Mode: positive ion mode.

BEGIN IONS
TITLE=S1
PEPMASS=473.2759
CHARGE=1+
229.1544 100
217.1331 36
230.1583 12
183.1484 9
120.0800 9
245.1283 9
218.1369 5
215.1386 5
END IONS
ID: Ion C25H37N4O5+, likely [M+H]+ of C25H36N4O5; structure open. Class: Polypeptides. It comes off at 4.2 min.
Peaks:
  120.0800 C8H10N+
  183.1484 C10H19N2O+
  215.1386 C10H19N2O3+
  217.1331 C13H17N2O+
  229.1544 C11H21N2O3+
  245.1283 C14H17N2O2+
Candidates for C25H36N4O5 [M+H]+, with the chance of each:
  CCC(C)C(NC(=O)C1CCCN1C(=O)C(Cc1ccccc1)NC(=O)C1CCCN1)C(=O)O (in silico), p=0.19
  CC(C)CC(NC(=O)C1CCCN1C(=O)C(Cc1ccccc1)NC(=O)C1CCCN1)C(=O)O (in silico), p=0.03
  something else, p=0.78

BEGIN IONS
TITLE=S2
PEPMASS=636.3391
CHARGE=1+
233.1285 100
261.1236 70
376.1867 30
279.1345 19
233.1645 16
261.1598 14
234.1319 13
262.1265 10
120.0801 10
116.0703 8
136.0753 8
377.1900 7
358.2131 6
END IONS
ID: Ion C34H46N5O7+, likely [M+H]+ of C34H45N5O7; structure open. It comes off at 4.3 min.
Peaks:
  116.0703 C5H10NO2+
  120.0801 C8H10N+
  136.0753 C8H10NO+
  233.1285 C13H17N2O2+
  233.1645 C14H21N2O+
  261.1236 C14H17N2O3+
  261.1598 C15H21N2O2+
Candidates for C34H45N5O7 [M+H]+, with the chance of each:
  CCC(C)C(NC(=O)C(N)Cc1ccccc1)C(=O)N1CCCC1C(=O)NC(Cc1ccc(O)cc1)C(=O)N1CCCC1C(=O)O (in silico), p=0.07
  CC(C)CC(NC(=O)C(N)Cc1ccccc1)C(=O)N1CCCC1C(=O)NC(Cc1ccc(O)cc1)C(=O)N1CCCC1C(=O)O (in silico), p=0.05
  something else, p=0.88

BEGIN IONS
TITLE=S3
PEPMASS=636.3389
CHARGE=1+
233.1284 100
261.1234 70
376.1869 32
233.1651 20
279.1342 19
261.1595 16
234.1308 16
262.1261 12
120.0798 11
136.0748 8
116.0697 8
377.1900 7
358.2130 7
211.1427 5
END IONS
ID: Ion C34H46N5O7+, likely [M+H]+ of C34H45N5O7; structure open. It comes off at 4.3 min.
Peaks:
  116.0697 C5H10NO2+
  120.0798 C8H10N+
  136.0748 C8H10NO+
  211.1427 C11H19N2O2+
  233.1284 C13H17N2O2+
  233.1651 C14H21N2O+
  261.1234 C14H17N2O3+
  261.1595 C15H21N2O2+
Candidates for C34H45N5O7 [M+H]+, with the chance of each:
  CCC(C)C(NC(=O)C(N)Cc1ccccc1)C(=O)N1CCCC1C(=O)NC(Cc1ccc(O)cc1)C(=O)N1CCCC1C(=O)O (in silico), p=0.07
  CC(C)CC(NC(=O)C(N)Cc1ccccc1)C(=O)N1CCCC1C(=O)NC(Cc1ccc(O)cc1)C(=O)N1CCCC1C(=O)O (in silico), p=0.05
  something else, p=0.88

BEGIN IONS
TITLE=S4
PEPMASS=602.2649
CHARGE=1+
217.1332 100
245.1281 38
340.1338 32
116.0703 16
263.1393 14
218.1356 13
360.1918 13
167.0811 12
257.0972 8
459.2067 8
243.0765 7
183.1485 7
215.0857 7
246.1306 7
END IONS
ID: Ion C29H40N5O7S+, likely [M+H]+ of C29H39N5O7S; structure open. It comes off at 4.8 min.
Peaks:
  116.0703 C5H10NO2+
  167.0811 C8H11N2O2+
  183.1485 C10H19N2O+
  217.1332 C13H17N2O+
  245.1281 C14H17N2O2+
  257.0972 C16H17OS+
Candidates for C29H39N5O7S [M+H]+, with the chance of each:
  CSCCC(NC(=O)C1CCC(=O)N1)C(=O)N1CCCC1C(=O)NC(Cc1ccccc1)C(=O)N1CCCC1C(=O)O (in silico), p=0.22
  something else, p=0.78

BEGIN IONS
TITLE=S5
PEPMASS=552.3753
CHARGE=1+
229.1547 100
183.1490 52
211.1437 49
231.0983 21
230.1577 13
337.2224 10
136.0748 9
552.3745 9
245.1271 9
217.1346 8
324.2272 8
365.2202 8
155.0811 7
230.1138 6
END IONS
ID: Ion C28H50N5O6+, likely [M+H]+ of C28H49N5O6; structure open. It comes off at 4.8 min.
Peaks:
  136.0748 C8H10NO+
  155.0811 C7H11N2O2+
  183.1490 C10H19N2O+
  211.1437 C11H19N2O2+
  229.1547 C11H21N2O3+
  245.1271 C14H17N2O2+
  324.2272 C17H30N3O3+
  337.2224 C17H29N4O3+
  552.3745 C28H50N5O6+ (precursor)
Candidates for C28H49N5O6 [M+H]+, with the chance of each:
  CC(C)CC(N)C(=O)N1CCCC1C(=O)NC(CC(C)C)C(=O)N1CCCC1C(=O)NC(CC(C)C)C(=O)O, p=0.11
  CCC(C)C(N)C(=O)N1CCCC1C(=O)NC(C(=O)N1CCCC1C(=O)NC(C(=O)O)C(C)CC)C(C)CC (in silico), p=0.04
  something else, p=0.85

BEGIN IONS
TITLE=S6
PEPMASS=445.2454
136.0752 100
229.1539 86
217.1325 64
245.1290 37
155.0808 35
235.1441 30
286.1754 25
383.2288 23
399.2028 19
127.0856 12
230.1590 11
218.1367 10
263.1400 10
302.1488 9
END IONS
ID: Not annotated. It comes off at 4.9 min.

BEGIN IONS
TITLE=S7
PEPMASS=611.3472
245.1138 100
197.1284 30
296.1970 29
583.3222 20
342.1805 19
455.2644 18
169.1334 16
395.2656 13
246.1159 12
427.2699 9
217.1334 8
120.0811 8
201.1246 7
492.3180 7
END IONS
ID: Not annotated. It comes off at 5.1 min.

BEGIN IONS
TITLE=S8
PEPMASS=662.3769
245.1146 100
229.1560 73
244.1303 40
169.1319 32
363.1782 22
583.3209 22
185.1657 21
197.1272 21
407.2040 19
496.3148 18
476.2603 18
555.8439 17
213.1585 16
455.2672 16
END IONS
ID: Not annotated. It comes off at 5.2 min.

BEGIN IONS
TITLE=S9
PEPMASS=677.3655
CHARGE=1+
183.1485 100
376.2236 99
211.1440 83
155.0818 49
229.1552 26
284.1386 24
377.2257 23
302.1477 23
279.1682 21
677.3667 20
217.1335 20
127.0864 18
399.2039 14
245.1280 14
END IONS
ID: Ion C36H49N6O7+, likely [M+H]+ of C36H48N6O7; structure open. Class: Polypeptides. It comes off at 5.2 min.
Peaks:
  127.0864 C6H11N2O+
  155.0818 C7H11N2O2+
  183.1485 C10H19N2O+
  211.1440 C11H19N2O2+
  217.1335 C13H17N2O+
  229.1552 C11H21N2O3+
  245.1280 C14H17N2O2+
  279.1682 C15H23N2O3+
  284.1386 C16H18N3O2+
  302.1477 C16H20N3O3+
  677.3667 C36H49N6O7+ (precursor)

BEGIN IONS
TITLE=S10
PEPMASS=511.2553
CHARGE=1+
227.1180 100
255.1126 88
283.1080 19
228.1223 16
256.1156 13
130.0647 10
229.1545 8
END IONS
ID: Ion C27H35N4O6+, likely [M+H]+ of C27H34N4O6; structure open. It comes off at 5.4 min.
Peaks:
  130.0647 C9H8N+
  227.1180 C14H15N2O+
  229.1545 C11H21N2O3+
  255.1126 C15H15N2O2+
  283.1080 C16H15N2O3+

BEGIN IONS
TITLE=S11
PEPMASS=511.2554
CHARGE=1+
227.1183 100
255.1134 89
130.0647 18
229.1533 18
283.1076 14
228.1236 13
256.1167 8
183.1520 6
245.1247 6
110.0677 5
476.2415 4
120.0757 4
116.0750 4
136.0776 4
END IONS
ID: Ion C27H35N4O6+, likely [M+H]+ of C27H34N4O6; structure open. It comes off at 5.5 min.
Peaks:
  120.0757 C3H10N3O2+
  130.0647 C9H8N+
  227.1183 C14H15N2O+
  229.1533 C11H21N2O3+
  283.1076 C16H15N2O3+

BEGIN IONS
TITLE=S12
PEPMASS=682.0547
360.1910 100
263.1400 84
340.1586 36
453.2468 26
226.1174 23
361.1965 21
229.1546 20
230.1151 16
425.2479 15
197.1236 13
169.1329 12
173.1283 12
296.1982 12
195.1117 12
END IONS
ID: No confident match or formula. It comes off at 5.5 min.

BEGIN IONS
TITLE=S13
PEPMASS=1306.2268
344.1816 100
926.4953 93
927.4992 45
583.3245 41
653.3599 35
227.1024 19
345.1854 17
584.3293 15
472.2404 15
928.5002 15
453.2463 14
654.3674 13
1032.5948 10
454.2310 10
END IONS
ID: No confident match or formula. It comes off at 5.8 min.

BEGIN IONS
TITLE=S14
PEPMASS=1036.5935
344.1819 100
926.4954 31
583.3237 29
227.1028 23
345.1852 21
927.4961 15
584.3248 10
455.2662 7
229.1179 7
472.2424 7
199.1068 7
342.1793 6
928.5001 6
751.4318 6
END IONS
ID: Unknown. It comes off at 5.8 min.

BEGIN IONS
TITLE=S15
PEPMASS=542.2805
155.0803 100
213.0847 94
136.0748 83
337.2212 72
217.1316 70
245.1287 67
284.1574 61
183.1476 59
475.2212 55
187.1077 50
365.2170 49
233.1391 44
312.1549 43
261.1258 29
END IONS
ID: No annotation. It comes off at 5.9 min.

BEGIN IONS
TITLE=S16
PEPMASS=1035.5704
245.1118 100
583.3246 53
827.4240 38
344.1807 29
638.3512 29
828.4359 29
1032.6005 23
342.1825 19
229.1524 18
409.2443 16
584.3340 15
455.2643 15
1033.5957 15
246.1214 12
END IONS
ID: No annotation. It comes off at 5.9 min.

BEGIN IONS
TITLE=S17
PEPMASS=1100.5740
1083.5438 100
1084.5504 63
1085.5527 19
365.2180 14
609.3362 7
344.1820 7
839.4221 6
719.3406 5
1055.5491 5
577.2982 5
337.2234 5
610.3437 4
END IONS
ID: No annotation. It comes off at 6.0 min.

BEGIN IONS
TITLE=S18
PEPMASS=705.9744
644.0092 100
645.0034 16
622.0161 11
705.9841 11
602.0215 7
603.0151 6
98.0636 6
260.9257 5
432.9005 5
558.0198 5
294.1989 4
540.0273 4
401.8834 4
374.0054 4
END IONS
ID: Unassigned. It comes off at 8.2 min.

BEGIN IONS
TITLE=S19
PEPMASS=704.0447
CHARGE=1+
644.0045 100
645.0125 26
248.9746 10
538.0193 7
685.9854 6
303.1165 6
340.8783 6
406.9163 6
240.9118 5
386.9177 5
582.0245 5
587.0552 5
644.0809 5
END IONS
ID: Ion C20H23FN5O18S2+; neutral C20H22FN5O18S2, RDBE 12; structure open. It comes off at 8.3 min.
Peaks:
  240.9118 CH2FO9S2+
  644.0809 C19H23FN5O17S+ (loss of COS)

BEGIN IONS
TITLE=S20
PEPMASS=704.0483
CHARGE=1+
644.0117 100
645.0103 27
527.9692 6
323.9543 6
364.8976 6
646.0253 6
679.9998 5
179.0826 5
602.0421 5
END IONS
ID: Formula only (level 4): C18H20F3N3O23, [M+H]+. It comes off at 8.4 min.
Peaks:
  179.0826 C6H12FN2O3+
  645.0103 C16H16F3N2O22+ (loss of C2H5NO)
  646.0253 C15H18F2N3O23+ (loss of C3H3F)

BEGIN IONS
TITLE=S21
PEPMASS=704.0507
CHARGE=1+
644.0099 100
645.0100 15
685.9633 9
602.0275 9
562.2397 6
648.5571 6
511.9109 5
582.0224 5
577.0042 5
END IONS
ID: Ion C18H21F3N3O23+; neutral C18H20F3N3O23, RDBE 9; structure open. It comes off at 8.5 min.
Peaks:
  645.0100 C16H16F3N2O22+ (loss of C2H5NO)

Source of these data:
Sample origin: Staphylococcus aureus
Instrument: impact
Run details: method: positive polarity, MS2; strain: TCH1516; medium: CA-MHB; time: 2.0 h
Data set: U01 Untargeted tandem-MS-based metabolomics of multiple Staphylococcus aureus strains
